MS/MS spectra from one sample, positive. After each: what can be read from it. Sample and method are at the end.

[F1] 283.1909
mz = 89.061, intensity = 0.571;
mz = 114.962, intensity = 0.622;
mz = 121.065, intensity = 0.448, annotation = C8H9O+;
mz = 123.081, intensity = 0.382, annotation = C8H11O+;
mz = 133.086, intensity = 0.272;
mz = 141.128, intensity = 0.286, annotation = C9H17O+;
mz = 147.045, intensity = 1.000, annotation = C9H7O2+;
mz = 151.076, intensity = 0.479, annotation = C9H11O2+;
mz = 169.087, intensity = 0.695, annotation = C9H13O3+;
mz = 283.194, intensity = 0.321, annotation = precursor
-> C16H27O4+; most likely C16H26O4 as [M+H]+. No structure assigned. Estimated probability 0.98. Retention time: 12.5 min.

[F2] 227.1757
mz = 83.086, intensity = 0.110, annotation = C6H11+;
mz = 96.045, intensity = 0.085, annotation = C5H6NO+;
mz = 96.081, intensity = 0.158, annotation = C6H10N+;
mz = 100.113, intensity = 1.000, annotation = C6H14N+;
mz = 114.092, intensity = 0.102, annotation = C6H12NO+;
mz = 114.962, intensity = 0.110;
mz = 167.071, intensity = 0.079;
mz = 191.082, intensity = 0.113;
mz = 209.166, intensity = 0.225, annotation = C12H21N2O+;
mz = 227.177, intensity = 0.798, annotation = precursor
-> The ion is C12H23N2O2+. Estimated probability 0.95. Retention time: 12.6 min.

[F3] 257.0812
mz = 95.086, intensity = 0.121;
mz = 196.052, intensity = 0.107, annotation = C13H8O2+•;
mz = 197.060, intensity = 0.166, annotation = C13H9O2+;
mz = 198.067, intensity = 0.116;
mz = 211.076, intensity = 0.178, annotation = C14H11O2+;
mz = 214.063, intensity = 0.185, annotation = C13H10O3+•;
mz = 225.055, intensity = 0.071, annotation = C14H9O3+;
mz = 229.086, intensity = 0.248, annotation = C14H13O3+;
mz = 239.071, intensity = 0.072, annotation = C15H11O3+;
mz = 257.081, intensity = 1.000, annotation = precursor
-> The ion is C15H13O4+. Estimated probability 1.00. Retention time: 12.6 min.

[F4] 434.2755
mz = 81.071, intensity = 1.000, annotation = C6H9+;
mz = 105.071, intensity = 0.542, annotation = C8H9+;
mz = 107.086, intensity = 0.586, annotation = C8H11+;
mz = 133.102, intensity = 0.519, annotation = C10H13+;
mz = 135.117, intensity = 0.798, annotation = C10H15+;
mz = 143.107, intensity = 0.670, annotation = C8H15O2+;
mz = 145.102, intensity = 0.656, annotation = C11H13+;
mz = 201.164, intensity = 0.532, annotation = C15H21+;
mz = 219.175, intensity = 0.869, annotation = C15H23O+;
mz = 237.185, intensity = 0.617, annotation = C15H25O2+
-> C21H40NO8+; most likely C21H36O8 as [M+NH4]+. No structure assigned. Estimated probability 0.99. Retention time: 12.6 min.

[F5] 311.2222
mz = 67.055, intensity = 0.522, annotation = C5H7+;
mz = 69.071, intensity = 0.496, annotation = C5H9+;
mz = 81.071, intensity = 0.771, annotation = C6H9+;
mz = 93.071, intensity = 0.672, annotation = C7H9+;
mz = 95.086, intensity = 0.610, annotation = C7H11+;
mz = 107.086, intensity = 0.626, annotation = C8H11+;
mz = 125.097, intensity = 0.810, annotation = C8H13O+;
mz = 275.201, intensity = 1.000, annotation = C18H27O2+;
mz = 293.212, intensity = 0.974, annotation = C18H29O3+;
mz = 311.222, intensity = 0.927, annotation = precursor
-> The ion is C18H31O4+. Estimated probability 1.00. Retention time: 12.7 min.

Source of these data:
Organism or sample type: Cyrtopodium glutiniferum
Mass spectrometer: Q Exactive Plus
Study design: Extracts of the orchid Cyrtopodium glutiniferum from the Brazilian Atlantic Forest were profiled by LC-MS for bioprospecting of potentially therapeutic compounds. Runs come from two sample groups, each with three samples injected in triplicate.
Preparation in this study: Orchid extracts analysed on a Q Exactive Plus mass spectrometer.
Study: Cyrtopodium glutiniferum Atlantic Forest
